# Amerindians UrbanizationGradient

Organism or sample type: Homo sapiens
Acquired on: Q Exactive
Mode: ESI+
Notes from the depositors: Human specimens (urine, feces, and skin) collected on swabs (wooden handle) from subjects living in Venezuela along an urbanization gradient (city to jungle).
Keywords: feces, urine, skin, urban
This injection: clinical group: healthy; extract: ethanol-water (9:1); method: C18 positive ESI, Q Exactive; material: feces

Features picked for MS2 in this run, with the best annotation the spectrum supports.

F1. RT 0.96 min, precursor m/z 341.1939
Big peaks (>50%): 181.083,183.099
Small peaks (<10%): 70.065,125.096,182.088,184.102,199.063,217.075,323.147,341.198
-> No annotation.

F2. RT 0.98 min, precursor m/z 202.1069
Big peaks (>50%): 125.060 [C7H9O2+ loss of C2H7NO2],167.070 [C9H11O3+ loss of H2O + NH3],185.081 [C9H13O4+ loss of NH3]
Mid-size peaks (10-50%): 99.044 [C5H7O2+ loss of C4H9NO2],118.046,121.065 [C8H9O+ loss of CH7NO3],123.080,139.075 [C8H11O2+ loss of CH5NO2],149.060 [C9H9O2+ loss of 2 H2O + NH3],199.064
-> Ion formula C9H16NO4+; adduct and structure open. Confidence 1.00.

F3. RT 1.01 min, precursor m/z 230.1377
Big peaks (>50%): 184.133 [C10H18NO2+ loss of CH2O2],230.139 [C11H20NO4+ (precursor)]
Mid-size peaks (10-50%): 72.081 [C4H10N+ loss of C7H10O4],86.097 [C5H12N+ loss of C6H8O4],97.065 [C6H9O+ loss of C5H11NO3],116.071 [C5H10NO2+ loss of C6H10O2],166.123 [C10H16NO+ loss of CH2O2 + H2O]
Small peaks (<10%): 133.101,183.113,193.122
-> C11H20NO4+; most likely C11H19NO4 as [M+H]+. No structure assigned. Likely class: Carboxylic acids and derivatives. Confidence 0.86.

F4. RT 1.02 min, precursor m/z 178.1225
Big peaks (>50%): 178.123 [C11H16NO+ (precursor)]
Mid-size peaks (10-50%): 58.066 [C3H8N+ loss of C8H8O],91.054 [C7H7+ loss of C4H9NO],118.046,119.049 [C8H7O+ loss of C3H9N]
Small peaks (<10%): 81.070 [C6H9+ loss of C5H7NO],97.065 [C6H9O+ loss of C5H7N],99.080 [C6H11O+ loss of C5H5N],109.041,142.094
-> Ion formula C11H16NO+; adduct and structure open. Confidence 1.00.
Structure candidates for C11H16NO [M]+, most likely first: 16% (2-formylphenyl)methyl-trimethylazanium, C[N+](C)(C)Cc1ccccc1C=O; 9% trimethyl(phenacyl)azanium, C[N+](C)(C)CC(=O)c1ccccc1; 6% (3-formylphenyl)methyl-trimethylazanium, C[N+](C)(C)Cc1cccc(C=O)c1; 69% something else

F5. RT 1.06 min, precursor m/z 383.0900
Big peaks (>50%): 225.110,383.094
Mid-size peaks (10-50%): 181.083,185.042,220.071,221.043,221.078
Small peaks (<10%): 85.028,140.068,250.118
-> No annotation.

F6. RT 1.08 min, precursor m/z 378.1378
Big peaks (>50%): 140.047 [C7H8O3+•],155.070 [C8H11O3+],181.086 [C10H13O3+ loss of C5H11NO7],199.060 [C9H11O5+ loss of C6H13NO5]
Mid-size peaks (10-50%): 85.029 [C4H5O2+],123.044 [C7H7O2+],181.050 [C9H9O4+ loss of C6H15NO6],199.096 [C10H15O4+ loss of C5H9NO6]
Small peaks (<10%): 95.049 [C6H7O+],180.087 [C6H14NO5+ loss of C9H10O5]
-> [M+NH4]+ of C15H20O10: Glucosyringic acid, COc1cc(C(=O)O)cc(OC)c1OC1OC(CO)C(O)C(O)C1O, or an isomer much like it. Likely class: Tannins. Confidence 0.94.
Structure candidates for C15H20O10 [M+NH4]+, most likely first: 35% Glucosyringic acid, COc1cc(C(=O)O)cc(OC)c1OC1OC(CO)C(O)C(O)C1O; 18% Benzoic acid + 1O, 2MeO, O-Hex, COc1cc(C(=O)OC2OC(CO)C(O)C(O)C2O)cc(OC)c1O; 47% something else

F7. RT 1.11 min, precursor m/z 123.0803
Big peaks (>50%): 79.018 [C5H3O+ loss of C3H8],88.023,123.080
Mid-size peaks (10-50%): 56.965,67.055 [C5H7+ loss of C3H4O],70.013,79.054 [C6H7+ loss of C2H4O],81.070 [C6H9+ loss of C2H2O],95.049 [C6H7O+ loss of C2H4],95.086 [C7H11+ loss of CO]
-> C8H11O+; most likely C8H10O as [M+H]+. No structure assigned. Confidence 0.95.

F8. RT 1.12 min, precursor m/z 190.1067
Big peaks (>50%): 137.060 [C8H9O2+ loss of 2 H2O + NH3],173.081 [C8H13O4+ loss of NH3]
Mid-size peaks (10-50%): 69.070 [C5H9+ loss of C3H7NO4],81.070 [C6H9+ loss of C2H7NO4],109.065 [C7H9O+ loss of CH7NO3],127.075 [C7H11O2+ loss of CH5NO2],147.117,155.070 [C8H11O3+ loss of H2O + NH3],167.977,171.117
-> C8H16NO4+; most likely C8H12O4 as [M+NH4]+. No structure assigned. Confidence 0.91.

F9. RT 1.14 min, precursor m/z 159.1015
Big peaks (>50%): 97.065 [C6H9O+ loss of C2H6O2]
Mid-size peaks (10-50%): 81.070 [C6H9+ loss of C2H6O3],141.091 [C8H13O2+ loss of H2O]
Small peaks (<10%): 55.018,95.086 [C7H11+ loss of CH2O2 + H2O],98.068,99.080 [C6H11O+ loss of C2H4O2],113.964,123.080
-> Ion formula C8H15O3+; adduct and structure open. Confidence 1.00.

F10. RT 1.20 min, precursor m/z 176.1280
Big peaks (>50%): 97.065 [C6H9O+ loss of C2H9NO2],141.091 [C8H13O2+ loss of H2O + NH3]
Mid-size peaks (10-50%): 123.080
Small peaks (<10%): 81.070 [C6H9+ loss of C2H9NO3],95.086 [C7H11+ loss of CH7NO3],125.003,128.951,130.065,142.094,159.102
-> C8H18NO3+; most likely C8H14O3 as [M+NH4]+. No structure assigned. Confidence 0.96.
Structure candidates for C8H14O3 [M+NH4]+, most likely first: 5% 5-ethyl-5-[(1R)-1-hydroxyethyl]oxolan-2-one, CCC1(C(C)O)CCC(=O)O1; 5% 4-ethyl-5-oxohexanoic acid, CCC(CCC(=O)O)C(C)=O; 4% 6-(1-hydroxyethyl)-5-methyloxan-2-one, CC(O)C1OC(=O)CCC1C; 86% something else

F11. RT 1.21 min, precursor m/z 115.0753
Big peaks (>50%): 69.070 [C5H9+ loss of CH2O2]
Mid-size peaks (10-50%): 73.065 [C4H9O+ loss of C2H2O]
Small peaks (<10%): 55.055,56.965,70.073,79.054,96.081,97.065 [C6H9O+ loss of H2O],115.075 [C6H11O2+ (precursor)]
-> C6H11O2+; most likely C6H10O2 as [M+H]+. No structure assigned. Likely class: Lactones. Confidence 0.96.

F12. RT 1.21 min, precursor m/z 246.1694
Big peaks (>50%): 95.049 [C6H7O+ loss of C6H17NO3],99.044 [C5H7O2+ loss of C7H17NO2],109.065 [C7H9O+ loss of C5H15NO3],125.060 [C7H9O2+ loss of C5H15NO2],151.075 [C9H11O2+ loss of C3H13NO2],165.091 [C10H13O2+ loss of C2H11NO2],183.102 [C10H15O3+ loss of C2H9NO],187.096 [C9H15O4+ loss of C3H9N],193.086,211.097
-> Ion formula C12H24NO4+; adduct and structure open. Confidence 0.96.

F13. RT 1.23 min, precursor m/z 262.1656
Big peaks (>50%): 95.049 [C6H7O+ loss of C6H17NO4],151.076 [C9H11O2+ loss of C3H13NO3],209.117 [C12H17O3+ loss of 2 H2O + NH3],215.059
Mid-size peaks (10-50%): 109.065 [C7H9O+ loss of C5H15NO4],127.075 [C7H11O2+ loss of C5H13NO3],149.096,167.107 [C10H15O2+ loss of C2H9NO3],227.092,227.127 [C12H19O4+ loss of H2O + NH3]
-> C12H24NO5+; most likely C12H20O5 as [M+NH4]+. No structure assigned. Confidence 0.98.

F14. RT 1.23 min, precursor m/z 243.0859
Big peaks (>50%): 140.047 [C7H8O3+•],155.070 [C8H11O3+ loss of C3H4O3],181.050 [C9H9O4+ loss of C2H6O2],215.059
Mid-size peaks (10-50%): 95.049 [C6H7O+ loss of C5H8O5],165.055 [C9H9O3+ loss of C2H6O3],193.050 [C10H9O4+ loss of CH6O2],197.049,207.065 [C11H11O4+ loss of 2 H2O],233.070
-> C11H15O6+; most likely C11H14O6 as [M+H]+. No structure assigned. Likely class: Organooxygen compounds. Confidence 0.96.
Structure candidates for C11H14O6 [M+H]+, most likely first: 48% 2,3-dihydroxy-1-(4-hydroxy-3,5-dimethoxyphenyl)propan-1-one, COc1cc(C(=O)C(O)CO)cc(OC)c1O; 4% methyl 2-hydroxy-2-(4-hydroxy-3,5-dimethoxyphenyl)acetate, COC(=O)C(O)c1cc(OC)c(O)c(OC)c1; 48% something else

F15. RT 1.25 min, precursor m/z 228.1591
Big peaks (>50%): 70.065,109.065 [C7H9O+ loss of C5H13NO2],112.087,123.080,165.091 [C10H13O2+ loss of C2H9NO]
Mid-size peaks (10-50%): 95.049 [C6H7O+ loss of C6H15NO2],99.044 [C5H7O2+ loss of C7H15NO],109.101 [C8H13+ loss of C4H9NO3],116.071,151.075 [C9H11O2+ loss of C3H11NO]
-> Ion formula C12H22NO3+; adduct and structure open. Confidence 1.00.

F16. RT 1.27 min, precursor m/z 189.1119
Big peaks (>50%): 137.060 [C8H9O2+ loss of CH8O2],173.081 [C8H13O4+ loss of CH4]
Mid-size peaks (10-50%): 81.070 [C6H9+ loss of C3H8O4],93.070 [C7H9+ loss of C2H8O4],97.101 [C7H13+ loss of C2H4O4],107.086 [C8H11+ loss of CH6O4],109.065 [C7H9O+ loss of C2H8O3],125.096,127.075 [C7H11O2+ loss of C2H6O2],155.070 [C8H11O3+ loss of CH6O]
-> Ion formula C9H17O4+; adduct and structure open. Confidence 1.00.

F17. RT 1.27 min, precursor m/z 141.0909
Big peaks (>50%): 97.065 [C6H9O+ loss of C2H4O]
Mid-size peaks (10-50%): 81.070 [C6H9+ loss of C2H4O2],95.086 [C7H11+ loss of CH2O2]
Small peaks (<10%): 55.018 [C3H3O+ loss of C5H10O],67.055,85.029 [C4H5O2+ loss of C4H8],98.068,113.096 [C7H13O+ loss of CO],123.080,141.091 [C8H13O2+ (precursor)]
-> Ion formula C8H13O2+; adduct and structure open. Confidence 1.00.

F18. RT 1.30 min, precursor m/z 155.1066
Big peaks (>50%): 67.055 [C5H7+ loss of C4H8O2],81.070 [C6H9+ loss of C3H6O2],95.049 [C6H7O+ loss of C3H8O],95.086 [C7H11+ loss of C2H4O2],97.065 [C6H9O+ loss of C3H6O],99.044 [C5H7O2+ loss of C4H8],109.065 [C7H9O+ loss of C2H6O],111.044 [C6H7O2+ loss of C3H8],155.107 [C9H15O2+ (precursor)]
Mid-size peaks (10-50%): 113.964
-> Ion formula C9H15O2+; adduct and structure open. Confidence 1.00.

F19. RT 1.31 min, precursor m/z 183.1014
Big peaks (>50%): 99.044 [C5H7O2+ loss of C5H8O],123.080,125.060 [C7H9O2+ loss of C3H6O],137.096 [C9H13O+ loss of CH2O2],165.091 [C10H13O2+ loss of H2O],183.101 [C10H15O3+ (precursor)]
Mid-size peaks (10-50%): 95.086 [C7H11+ loss of C3H4O3],97.065 [C6H9O+ loss of C4H6O2],133.028,155.107 [C9H15O2+ loss of CO]
-> Ion formula C10H15O3+; adduct and structure open. Confidence 1.00.

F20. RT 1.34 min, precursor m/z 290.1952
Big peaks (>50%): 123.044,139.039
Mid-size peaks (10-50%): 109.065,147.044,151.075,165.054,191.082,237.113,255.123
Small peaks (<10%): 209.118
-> Not annotated.
